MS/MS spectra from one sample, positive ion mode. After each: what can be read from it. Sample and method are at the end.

MsmsSpectrum(id=1, parent_mz=289.1183, precursor_charge="1+", peaks={114.091: (18, "C6H12NO+ (loss of C9H5NO3)"), 127.039: (18, "C6H7O3+ (loss of C9H10N2O)"), 179.070: (15, "C10H11O3+ (loss of C5H6N2O)"), 189.091: (15, "C12H13O2+ (loss of C3H4N2O2)"), 215.081: (15, "C12H11N2O2+ (loss of C3H6O2)"), 215.106: (17, "C14H15O2+ (loss of CH2N2O2)"), 225.076: 16, 229.097: (17, "C13H13N2O2+ (loss of C2H4O2)"), 243.102: 17, 243.113: (22, "C14H15N2O2+ (loss of CH2O2)"), 245.129: (82, "C14H17N2O2+ (loss of CO2)"), 257.092: (21, "C14H13N2O3+ (loss of CH4O)"), 257.128: 46, 261.123: (17, "C14H17N2O3+ (loss of CO)"), 271.072: 66, 271.108: (282, "C15H15N2O3+ (loss of H2O)"), 271.144: 33, 289.118: (999, "C15H17N2O4+ precursor")})
Assignment: Ion formula C15H17N2O4+; adduct and structure open. May be an in-source fragment. tR 8.0 min.

MsmsSpectrum(id=2, parent_mz=281.1496, precursor_charge="1+", peaks={137.046: 35, 179.081: (75, "C9H11N2O2+ (loss of C5H10O2)"), 189.092: (25, "C12H13O2+ (loss of C2H8N2O2)"), 203.070: (26, "C12H11O3+ (loss of C2H10N2O)"), 203.118: (40, "C12H15N2O+ (loss of C2H6O3)"), 221.092: (24, "C11H13N2O3+ (loss of C3H8O)"), 221.128: (29, "C12H17N2O2+ (loss of C2H4O2)"), 231.113: (270, "C13H15N2O2+ (loss of CH6O2)"), 235.096: (31, "C13H15O4+ (loss of CH6N2)"), 235.108: (24, "C12H15N2O3+ (loss of C2H6O)"), 235.144: (25, "C13H19N2O2+ (loss of CH2O2)"), 249.087: 26, 249.123: (150, "C13H17N2O3+ (loss of CH4O)"), 263.088: 28, 263.103: 63, 263.139: (213, "C14H19N2O3+ (loss of H2O)"), 264.123: (37, "C14H18NO4+ (loss of NH3)"), 281.150: (999, "C14H21N2O4+ precursor")})
Assignment: Likely formula C14H20N2O4 ([M+H]+, ion C14H21N2O4+). tR 8.0 min.

MsmsSpectrum(id=3, parent_mz=223.1176, precursor_charge="1+", peaks={59.049: (162, "C3H7O+ (loss of C6H12O5)"), 87.044: (70, "C4H7O2+ (loss of C5H12O4)"), 89.060: (65, "C4H9O2+ (loss of C5H10O4)"), 103.039: 24, 117.055: (999, "C5H9O3+ (loss of C4H10O3)"), 119.016: 27, 135.065: 22, 149.023: 345, 155.070: 33, 163.097: (68, "C7H15O4+ (loss of C2H4O2)"), 177.055: 131, 205.097: 30, 223.118: (85, "C9H19O6+ precursor")})
Assignment: Likely formula C9H18O6 ([M+H]+, ion C9H19O6+). tR 8.0 min.

MsmsSpectrum(id=4, parent_mz=280.1180, precursor_charge="1+", peaks={86.097: (41, "C5H12N+ (loss of C9H6O5)"), 149.024: (124, "C8H5O3+ (loss of C6H13NO2)"), 150.027: 108, 180.139: (41, "C11H18NO+ (loss of C3O4)"), 188.072: (40, "C11H10NO2+ (loss of C3H8O3)"), 202.087: (53, "C12H12NO2+ (loss of C2H6O3)"), 212.128: 99, 216.066: (105, "C12H10NO3+ (loss of C2H8O2)"), 218.081: (48, "C12H12NO3+ (loss of C2H6O2)"), 220.097: (59, "C12H14NO3+ (loss of C2H4O2)"), 230.082: (76, "C13H12NO3+ (loss of CH6O2)"), 234.112: (56, "C13H16NO3+ (loss of CH2O2)"), 248.092: (195, "C13H14NO4+ (loss of CH4O)"), 262.071: 101, 262.108: (196, "C14H16NO4+ (loss of H2O)"), 262.142: 86, 262.179: 54, 280.118: (999, "C14H18NO5+ precursor")})
Assignment: Ion formula C14H18NO5+; adduct and structure open. tR 8.0 min.

MsmsSpectrum(id=5, parent_mz=346.2336, precursor_charge="1+", peaks={72.081: (197, "C4H10N+"), 84.081: (128, "C5H10N+"), 86.097: (999, "C5H12N+"), 116.071: (207, "C5H10NO2+"), 134.081: (269, "C5H12NO3+"), 162.076: (146, "C6H12NO4+ (loss of C10H20N2O)"), 185.165: (620, "C10H21N2O+ (loss of C6H11NO4)"), 197.129: (138, "C10H17N2O2+ (loss of C6H15NO3)"), 199.181: (422, "C11H23N2O+ (loss of C5H9NO4)"), 211.144: (359, "C11H19N2O2+ (loss of C5H13NO3)"), 213.160: (259, "C11H21N2O2+ (loss of C5H11NO3)"), 227.176: (199, "C12H23N2O2+ (loss of C4H9NO3)"), 229.155: (424, "C11H21N2O3+ (loss of C5H11NO2)"), 239.139: 193, 328.165: 165, 328.189: 137, 328.225: 135, 346.236: (164, "C16H32N3O5+ precursor")})
Assignment: Likely formula C16H31N3O5 ([M+H]+, ion C16H32N3O5+). Likely class: Polypeptides. tR 8.0 min.

MsmsSpectrum(id=6, parent_mz=161.0809, precursor_charge="1+", peaks={59.049: (70, "C3H7O+ (loss of C4H6O3)"), 69.034: (169, "C4H5O+ (loss of C3H8O3)"), 71.049: 23, 83.049: (40, "C5H7O+ (loss of C2H6O3)"), 87.044: (201, "C4H7O2+ (loss of C3H6O2)"), 97.029: (304, "C5H5O2+ (loss of C2H8O2)"), 99.044: 38, 101.060: (338, "C5H9O2+ (loss of C2H4O2)"), 105.070: 35, 111.044: (47, "C6H7O2+ (loss of CH6O2)"), 119.086: 26, 129.055: (999, "C6H9O3+ (loss of CH4O)"), 133.065: 96, 133.101: 31, 143.070: 37, 143.086: 25})
Assignment: Likely formula C7H12O4 ([M+H]+, ion C7H13O4+). tR 8.0 min.

MsmsSpectrum(id=7, parent_mz=266.1387, precursor_charge="1+", peaks={115.076: (76, "C6H11O2+ (loss of C8H9NO2)"), 188.057: 48, 192.102: (34, "C11H14NO2+ (loss of C3H6O2)"), 204.103: (45, "C12H14NO2+ (loss of C2H6O2)"), 206.081: (65, "C11H12NO3+ (loss of C3H8O)"), 206.118: (56, "C12H16NO2+ (loss of C2H4O2)"), 220.096: (78, "C12H14NO3+ (loss of C2H6O)"), 220.133: (35, "C13H18NO2+ (loss of CH2O2)"), 234.075: 80, 234.113: (238, "C13H16NO3+ (loss of CH4O)"), 238.107: (48, "C12H16NO4+ (loss of C2H4)"), 248.056: 33, 248.092: 209, 248.112: 38, 248.128: (274, "C14H18NO3+ (loss of H2O)"), 248.165: 36, 252.087: 44, 266.138: (999, "C14H20NO4+ precursor")})
Assignment: Ion formula C14H20NO4+; adduct and structure open. tR 8.0 min.

MsmsSpectrum(id=8, parent_mz=227.1754, precursor_charge="1+", peaks={83.086: 29, 100.112: (341, "C6H14N+ (loss of C6H9NO2)"), 107.086: 34, 114.091: (999, "C6H12NO+ (loss of C6H11NO)"), 123.081: 38, 125.096: 36, 149.060: 26, 149.096: (120, "C10H13O+ (loss of C2H10N2O)"), 163.075: 30, 167.071: 32, 167.107: (97, "C10H15O2+ (loss of C2H8N2)"), 181.086: 41, 191.107: 33, 209.081: 43, 209.117: 70, 209.129: 25, 209.165: (234, "C12H21N2O+ (loss of H2O)"), 227.175: (755, "C12H23N2O2+ precursor")})
Assignment: Ion formula C12H23N2O2+; adduct and structure open. tR 8.0 min.

MsmsSpectrum(id=9, parent_mz=157.0860, precursor_charge="1+", peaks={55.055: 50, 69.070: 170, 79.054: (217, "C6H7+ (loss of C2H6O3)"), 81.070: (56, "C6H9+ (loss of C2H4O3)"), 83.049: 49, 93.070: (539, "C7H9+ (loss of CH2O2 + H2O)"), 95.086: (74, "C7H11+ (loss of CH2O3)"), 97.065: (974, "C6H9O+ (loss of C2H4O2)"), 97.101: 75, 111.081: (534, "C7H11O+ (loss of CH2O2)"), 111.117: 53, 115.075: 48, 121.065: (209, "C8H9O+ (loss of 2 H2O)"), 121.101: 69, 125.060: 86, 139.076: (999, "C8H11O2+ (loss of H2O)"), 139.112: 104, 157.086: (244, "C8H13O3+ precursor")})
Assignment: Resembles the [M+H]+ spectrum of Terrein (CC=CC1=CC(=O)C(O)C1O, m/z 155.0703); the precursor differs by +H2. 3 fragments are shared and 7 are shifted. So [M+H]+ of C8H12O3. The link is tentative. tR 8.1 min.

MsmsSpectrum(id=10, parent_mz=259.2017, precursor_charge="1+", peaks={69.070: (31, "C5H9+ (loss of C8H18N2O3)"), 86.096: 18, 97.065: 17, 101.060: 21, 111.044: 20, 114.091: (263, "C6H12NO+ (loss of C7H15NO2)"), 129.055: (44, "C6H9O3+ (loss of C7H18N2)"), 129.091: (80, "C7H13O2+ (loss of C6H14N2O)"), 146.118: (272, "C7H16NO2+ (loss of C6H11NO)"), 181.086: 30, 185.118: 19, 195.102: 18, 217.119: 78, 227.176: (48, "C12H23N2O2+ (loss of CH4O)"), 241.192: 21, 242.175: (578, "C13H24NO3+ (loss of NH3)"), 244.105: 17, 259.202: (999, "C13H27N2O3+ precursor")})
Assignment: Likely formula C13H26N2O3 ([M+H]+, ion C13H27N2O3+). Likely class: Fatty Acyls. tR 8.0 min.
Candidates for C13H26N2O3 [M+H]+, with the chance of each: methyl 6-(6-aminohexanoylamino)hexanoate, COC(=O)CCCCCNC(=O)CCCCCN (in silico): 0.21; something else: 0.79

MsmsSpectrum(id=11, parent_mz=365.1707, precursor_charge="1+", peaks={231.102: (22, "C14H15O3+ (loss of C4H10N2O3)"), 259.097: (18, "C15H15O4+ (loss of C3H10N2O2)"), 259.109: (19, "C14H15N2O3+ (loss of C4H10O3)"), 301.108: (35, "C17H17O5+ (loss of CH8N2O)"), 303.135: (47, "C16H19N2O4+ (loss of C2H6O2)"), 305.116: 42, 305.150: (36, "C16H21N2O4+ (loss of C2H4O2)"), 315.098: 21, 315.134: (55, "C17H19N2O4+ (loss of CH6O2)"), 319.129: (39, "C16H19N2O5+ (loss of C2H6O)"), 321.145: (22, "C16H21N2O5+ (loss of C2H4O)"), 329.114: 29, 333.110: 59, 333.144: (191, "C17H21N2O5+ (loss of CH4O)"), 347.127: 126, 347.161: (92, "C18H23N2O5+ (loss of H2O)"), 348.108: 25, 365.172: (999, "C18H25N2O6+ precursor")})
Assignment: Ion formula C18H25N2O6+; adduct and structure open. tR 8.0 min.

MsmsSpectrum(id=12, parent_mz=203.1391, precursor_charge="1+", peaks={86.097: (815, "C5H12N+ (loss of C4H7NO3)"), 97.065: (103, "C6H9O+ (loss of C3H10N2O2)"), 107.049: (66, "C7H7O+ (loss of C2H12N2O2)"), 111.044: (130, "C6H7O2+ (loss of C3H12N2O)"), 121.065: (43, "C8H9O+ (loss of CH10N2O2)"), 125.060: (317, "C7H9O2+ (loss of C2H10N2O)"), 129.055: (44, "C6H9O3+ (loss of C3H10N2)"), 135.044: 52, 143.070: (93, "C7H11O3+ (loss of C2H8N2)"), 143.118: (940, "C7H15N2O+ (loss of C2H4O2)"), 146.118: (999, "C7H16NO2+ (loss of C2H3NO)"), 149.060: 62, 153.055: 202, 161.096: 66, 171.065: 64, 171.113: (86, "C8H15N2O2+ (loss of CH4O)"), 185.081: 91, 203.140: (122, "C9H19N2O3+ precursor")})
Assignment: Likely formula C9H18N2O3 ([M+H]+, ion C9H19N2O3+). Likely class: Carboxylic acids and derivatives. tR 8.0 min.
Candidates for C9H18N2O3 [M+H]+, with the chance of each: methyl (2S)-2-[(2-aminoacetyl)amino]-4-methylpentanoate, COC(=O)C(CC(C)C)NC(=O)CN: 0.27; something else: 0.73

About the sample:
Source given for the study: environmental samples
Method: laboratory 24
Extract: PPL solid-phase extraction
Material: algae extract 45% in marine DOM
Study: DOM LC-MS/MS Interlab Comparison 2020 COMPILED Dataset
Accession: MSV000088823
